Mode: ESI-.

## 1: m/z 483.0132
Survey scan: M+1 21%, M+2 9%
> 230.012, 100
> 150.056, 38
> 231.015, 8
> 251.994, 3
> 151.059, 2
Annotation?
Composition C16H16N2NaO10S2-; not identified further. This ion alone may not settle the call. Estimated probability 0.97. Elutes at 3.5 min. CE 35.
Assigned peaks: 150.056 C8H8NO2- | 230.012 C8H8NO5S-

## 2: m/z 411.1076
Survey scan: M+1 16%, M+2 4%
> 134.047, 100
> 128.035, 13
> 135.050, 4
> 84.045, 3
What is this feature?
Likely formula C15H20N6O6S ([M-H]-, ion C15H19N6O6S-). Class: 5'-deoxyribonucleosides. Estimated probability 0.95. Elutes at 3.7 min. CE 35.
Assigned peaks: 128.035 C5H6NO3- | 134.047 C5H4N5-

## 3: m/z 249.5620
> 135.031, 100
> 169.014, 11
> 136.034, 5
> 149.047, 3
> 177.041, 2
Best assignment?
Unknown. Elutes at 3.7 min. CE 35.

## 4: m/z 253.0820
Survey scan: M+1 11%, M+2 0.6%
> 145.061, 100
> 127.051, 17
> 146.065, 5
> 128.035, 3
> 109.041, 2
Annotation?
Likely formula C11H14N2O5 ([M-H]-, ion C11H13N2O5-). Class: Carboxylic acids and derivatives. Estimated probability 0.98. Elutes at 3.7 min. CE 35.
Assigned peaks: 127.051 C5H7N2O2- | 145.061 C5H9N2O3-
Ranked candidates for C11H14N2O5 [M-H]-: 5-amino-2-[[2-(furan-2-yl)acetyl]amino]-5-oxopentanoic acid, NC(=O)CCC(NC(=O)Cc1ccco1)C(=O)O (in silico) (0.16) | NC(CCC(=O)NC1CC(=O)C=CC1=O)C(=O)O (in silico) (0.03) | other (0.81)

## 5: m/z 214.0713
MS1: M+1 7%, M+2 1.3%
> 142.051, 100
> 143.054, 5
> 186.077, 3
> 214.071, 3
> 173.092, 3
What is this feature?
Composition C9H12NO5-; not identified further. Estimated probability 0.93. Elutes at 3.7 min. CE 35.
Assigned peaks: 142.051 C6H8NO3- | 214.071 precursor

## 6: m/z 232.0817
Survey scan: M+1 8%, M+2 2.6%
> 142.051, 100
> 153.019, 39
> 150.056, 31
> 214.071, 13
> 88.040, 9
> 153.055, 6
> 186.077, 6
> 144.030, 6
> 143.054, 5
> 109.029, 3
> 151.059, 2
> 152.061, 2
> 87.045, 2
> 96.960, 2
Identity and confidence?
Composition C9H14NO6-; not identified further. Class: Carboxylic acids and derivatives. Estimated probability 0.98. Elutes at 3.8 min. CE 35.
Assigned peaks: 88.040 C3H6NO2- | 142.051 C6H8NO3- | 144.030 C5H6NO4- | 150.056 C8H8NO2- | 153.019 C7H5O4- | 153.055 C8H9O3- | 186.077 C8H12NO4- | 214.071 C9H12NO5-

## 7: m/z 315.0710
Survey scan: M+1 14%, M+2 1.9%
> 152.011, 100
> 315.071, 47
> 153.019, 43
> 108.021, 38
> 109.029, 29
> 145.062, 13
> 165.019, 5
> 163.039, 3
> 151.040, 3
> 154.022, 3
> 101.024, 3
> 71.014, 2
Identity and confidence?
Likely formula C13H16O9 ([M-H]-, ion C13H15O9-). Class: Organooxygen compounds. Estimated probability 0.98. Elutes at 3.8 min. CE 35.
Assigned peaks: 108.021 C6H4O2-• | 109.029 C6H5O2- | 152.011 C7H4O4-• | 153.019 C7H5O4- | 165.019 C8H5O4- | 315.071 precursor
Ranked candidates for C13H16O9 [M-H]-: gentisic acid 5-O-beta-glucoside, O=C(O)c1cc(OC2OC(CO)C(O)C(O)C2O)ccc1O (0.15) | Protocatechuic acid 4-O-beta-glucoside, O=C(O)c1ccc(OC2OC(CO)C(O)C(O)C2O)c(O)c1 (0.04) | 2,3-dihydroxybenzoic acid 3-O-glucoside, O=C(O)c1cccc(OC2OC(CO)C(O)C(O)C2O)c1O (0.03) | 2,5-dihydroxybenzoic acid 2-O-glucoside, O=C(O)c1cc(O)ccc1OC1OC(CO)C(O)C(O)C1O (0.03) | other (0.75)

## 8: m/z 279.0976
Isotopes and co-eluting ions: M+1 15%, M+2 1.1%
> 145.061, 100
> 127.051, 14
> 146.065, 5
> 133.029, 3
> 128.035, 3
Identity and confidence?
Composition C13H15N2O5-; not identified further. Class: Carboxylic acids and derivatives. Estimated probability 1.00. Elutes at 3.8 min. CE 35.
Assigned peaks: 127.051 C5H7N2O2- | 145.061 C5H9N2O3-

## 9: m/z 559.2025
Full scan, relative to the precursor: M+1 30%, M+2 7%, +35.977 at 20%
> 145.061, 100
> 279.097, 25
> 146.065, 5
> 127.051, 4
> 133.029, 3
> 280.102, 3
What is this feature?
Composition C26H31N4O10-; not identified further. Class: Carboxylic acids and derivatives. Estimated probability 0.97. Elutes at 3.8 min. CE 35.
Assigned peaks: 145.061 C5H9N2O3- | 279.097 C13H15N2O5-

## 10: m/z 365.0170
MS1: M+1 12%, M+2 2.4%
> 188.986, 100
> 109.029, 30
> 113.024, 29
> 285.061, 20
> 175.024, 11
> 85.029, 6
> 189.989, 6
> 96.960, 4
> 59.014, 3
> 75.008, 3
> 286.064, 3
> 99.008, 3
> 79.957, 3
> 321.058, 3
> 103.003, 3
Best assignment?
Likely formula C12H14O11S ([M-H]-, ion C12H13O11S-). Class: Organooxygen compounds. Estimated probability 0.99. Elutes at 3.8 min. CE 35.
Assigned peaks: 85.029 C4H5O2- | 96.960 HO4S- | 109.029 C6H5O2- | 113.024 C5H5O3- | 175.024 C6H7O6- | 188.986 C6H5O5S- | 285.061 C12H13O8-
Ranked candidates for C12H14O11S [M-H]-: O=C(O)C1OC(Oc2ccccc2OS(=O)(=O)O)C(O)C(O)C1O (in silico) (0.16) | other (0.84)

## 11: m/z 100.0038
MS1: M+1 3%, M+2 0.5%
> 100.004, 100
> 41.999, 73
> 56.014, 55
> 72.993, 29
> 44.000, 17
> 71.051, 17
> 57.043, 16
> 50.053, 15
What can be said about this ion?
Likely formula C3H3NO3 ([M-H]-, ion C3H2NO3-). Estimated probability 0.94. Elutes at 3.9 min. CE 35.
Assigned peaks: 41.999 CNO- | 56.014 C2H2NO- | 72.993 C2HO3- | 100.004 precursor
Ranked candidates for C3H3NO3 [M-H]-: 4-hydroxy-2H-1,2-oxazol-5-one, O=c1o[nH]cc1O (0.11) | 2,4-Oxazolidinedione, O=C1COC(=O)N1 (0.07) | 1,3-oxazolidine-2,5-dione, O=C1CNC(=O)O1 (0.05) | O=c1cc(O)[nH]o1 (in silico) (0.04) | other (0.73)

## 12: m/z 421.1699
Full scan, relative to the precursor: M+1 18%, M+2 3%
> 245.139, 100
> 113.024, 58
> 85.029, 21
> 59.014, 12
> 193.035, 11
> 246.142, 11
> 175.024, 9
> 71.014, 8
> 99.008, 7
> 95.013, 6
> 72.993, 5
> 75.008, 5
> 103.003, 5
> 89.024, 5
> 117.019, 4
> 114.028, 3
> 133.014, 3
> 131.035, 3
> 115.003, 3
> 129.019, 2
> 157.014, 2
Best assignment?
Likely formula C18H30O11 ([M-H]-, ion C18H29O11-). Estimated probability 0.90. Elutes at 3.9 min. CE 35.
Assigned peaks: 59.014 C2H3O2- | 71.014 C3H3O2- | 72.993 C2HO3- | 75.008 C2H3O3- | 85.029 C4H5O2- | 89.024 C3H5O3- | 95.013 C5H3O2- | 99.008 C4H3O3- | 103.003 C3H3O4- | 113.024 C5H5O3- | 175.024 C6H7O6- | 193.035 C6H9O7- | 245.139 C12H21O5-

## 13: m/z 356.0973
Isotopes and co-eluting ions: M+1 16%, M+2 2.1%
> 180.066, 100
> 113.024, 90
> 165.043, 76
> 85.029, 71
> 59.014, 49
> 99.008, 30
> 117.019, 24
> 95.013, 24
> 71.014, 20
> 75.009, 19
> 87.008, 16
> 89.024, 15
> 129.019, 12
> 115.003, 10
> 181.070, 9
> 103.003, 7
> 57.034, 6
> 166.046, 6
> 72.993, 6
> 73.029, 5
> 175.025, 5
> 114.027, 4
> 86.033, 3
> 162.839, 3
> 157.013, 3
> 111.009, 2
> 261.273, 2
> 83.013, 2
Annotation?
Likely formula C15H19NO9 ([M-H]-, ion C15H18NO9-). Class: Organooxygen compounds. Estimated probability 0.99. Elutes at 3.9 min. CE 35.
Assigned peaks: 57.034 C3H5O- | 59.014 C2H3O2- | 71.014 C3H3O2- | 72.993 C2HO3- | 73.029 C3H5O2- | 75.009 C2H3O3- | 85.029 C4H5O2- | 87.008 C3H3O3- | 89.024 C3H5O3- | 95.013 C5H3O2- | 99.008 C4H3O3- | 103.003 C3H3O4- | 113.024 C5H5O3- | 115.003 C4H3O4- | 117.019 C4H5O4- | 129.019 C5H5O4- | 165.043 C8H7NO3-• | 175.025 C6H7O6- | 180.066 C9H10NO3-
Ranked candidates for C15H19NO9 [M-H]-: 2-methoxyacetaminophen glucuronide, COc1cc(OC2OC(C(=O)O)C(O)C(O)C2O)ccc1NC(C)=O (0.07) | COc1cc(NC(C)=O)ccc1OC1OC(C(=O)O)C(O)C(O)C1O (0.04) | other (0.89)

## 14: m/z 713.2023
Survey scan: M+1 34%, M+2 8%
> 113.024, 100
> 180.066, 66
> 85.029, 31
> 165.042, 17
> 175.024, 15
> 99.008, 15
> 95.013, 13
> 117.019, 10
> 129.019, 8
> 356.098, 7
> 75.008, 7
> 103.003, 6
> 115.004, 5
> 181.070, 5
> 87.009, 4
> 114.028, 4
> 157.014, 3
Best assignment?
Composition C30H37N2O18-; not identified further. Class: Organooxygen compounds. Estimated probability 0.96. Elutes at 4.0 min. CE 35.
Assigned peaks: 75.008 C2H3O3- | 85.029 C4H5O2- | 87.009 C3H3O3- | 95.013 C5H3O2- | 99.008 C4H3O3- | 103.003 C3H3O4- | 113.024 C5H5O3- | 115.004 C4H3O4- | 117.019 C4H5O4- | 129.019 C5H5O4- | 165.042 C8H7NO3-• | 175.024 C6H7O6- | 180.066 C9H10NO3- | 356.098 C15H18NO9-
Ranked candidates for C15H19NO9 [2M-H]-: COc1cc(NC(C)=O)ccc1OC1OC(C(=O)O)C(O)C(O)C1O (0.08) | 2-methoxyacetaminophen glucuronide, COc1cc(OC2OC(C(=O)O)C(O)C(O)C2O)ccc1NC(C)=O (0.07) | other (0.85)

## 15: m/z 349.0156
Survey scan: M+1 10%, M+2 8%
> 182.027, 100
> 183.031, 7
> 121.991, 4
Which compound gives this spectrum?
Likely formula C11H14N2O7S2 ([M-H]-, ion C11H13N2O7S2-). Class: Carboxylic acids and derivatives. Estimated probability 0.99. Elutes at 4.0 min. CE 35.
Assigned peaks: 182.027 C8H8NO2S-
Ranked candidates for C11H14N2O7S2 [M-H]-: CC(=O)Nc1ccc(OS(=O)(=O)O)c(SCC(N)C(=O)O)c1 (in silico) (0.16) | NC(CSC(Cc1ccc(OS(=O)(=O)O)cc1)=NO)C(=O)O (in silico) (0.03) | other (0.81)

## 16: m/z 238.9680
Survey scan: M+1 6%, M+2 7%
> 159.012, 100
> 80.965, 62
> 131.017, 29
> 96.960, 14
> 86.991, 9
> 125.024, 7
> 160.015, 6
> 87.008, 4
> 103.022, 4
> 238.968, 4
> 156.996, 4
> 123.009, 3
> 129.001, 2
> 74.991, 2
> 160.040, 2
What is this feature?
Likely formula C6H8O6S2 ([M-H]-, ion C6H7O6S2-). Estimated probability 0.95. Elutes at 4.0 min. CE 35.
Assigned peaks: 80.965 HO3S- | 86.991 C3H3OS- | 87.008 C3H3O3- | 96.960 HO4S- | 103.022 C4H7OS- | 125.024 C6H5O3- | 131.017 C5H7O2S- | 159.012 C6H7O3S- | 238.968 precursor

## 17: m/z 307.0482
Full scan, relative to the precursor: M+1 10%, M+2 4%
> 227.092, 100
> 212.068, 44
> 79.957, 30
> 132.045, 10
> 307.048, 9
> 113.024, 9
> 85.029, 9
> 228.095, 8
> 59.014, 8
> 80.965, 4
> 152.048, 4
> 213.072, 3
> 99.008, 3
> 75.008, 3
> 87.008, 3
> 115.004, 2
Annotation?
Likely formula C11H16O8S ([M-H]-, ion C11H15O8S-). Class: Organic sulfuric acids and derivatives. Estimated probability 0.98. Elutes at 4.1 min. CE 35.
Assigned peaks: 59.014 C2H3O2- | 85.029 C4H5O2- | 113.024 C5H5O3- | 212.068 C10H12O5-• | 227.092 C11H15O5- | 307.048 precursor
Ranked candidates for C11H16O8S [M-H]-: COc1cc(CC(O)CO)cc(OC)c1OS(=O)(=O)O (in silico) (0.20) | other (0.80)

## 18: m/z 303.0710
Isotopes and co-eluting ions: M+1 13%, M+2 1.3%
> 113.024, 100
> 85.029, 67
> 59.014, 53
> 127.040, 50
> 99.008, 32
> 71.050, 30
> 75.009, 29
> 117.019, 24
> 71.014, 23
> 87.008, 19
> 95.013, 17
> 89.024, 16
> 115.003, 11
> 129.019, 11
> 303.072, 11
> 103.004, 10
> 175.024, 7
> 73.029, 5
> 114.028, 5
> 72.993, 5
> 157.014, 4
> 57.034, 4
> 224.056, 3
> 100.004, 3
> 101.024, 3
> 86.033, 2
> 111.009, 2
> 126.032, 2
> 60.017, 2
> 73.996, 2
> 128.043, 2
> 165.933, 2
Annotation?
Likely formula C12H16O9 ([M-H]-, ion C12H15O9-). Class: Organooxygen compounds. Estimated probability 0.99. Elutes at 4.1 min. CE 35.
Assigned peaks: 59.014 C2H3O2- | 71.014 C3H3O2- | 71.050 C4H7O- | 72.993 C2HO3- | 73.029 C3H5O2- | 75.009 C2H3O3- | 85.029 C4H5O2- | 87.008 C3H3O3- | 89.024 C3H5O3- | 95.013 C5H3O2- | 99.008 C4H3O3- | 103.004 C3H3O4- | 113.024 C5H5O3- | 115.003 C4H3O4- | 117.019 C4H5O4- | 127.040 C6H7O3- | 129.019 C5H5O4- | 157.014 C6H5O5- | 175.024 C6H7O6- | 303.072 precursor
Ranked candidates for C12H16O9 [M-H]-: CC1=C(OC2OC(C(=O)O)C(O)C(O)C2O)C(=O)C(C)O1 (in silico) (0.16) | other (0.84)

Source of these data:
Mass spectrometer: Thermo Orbitrap Exploris 480
Sample: run type: pooled QC; chromatography: Reversed phase; ACQUITY UPLC HSS C18 (100 x 2.1mm,1.8um); material: Urine; sample source: Solvent Mixture
Project: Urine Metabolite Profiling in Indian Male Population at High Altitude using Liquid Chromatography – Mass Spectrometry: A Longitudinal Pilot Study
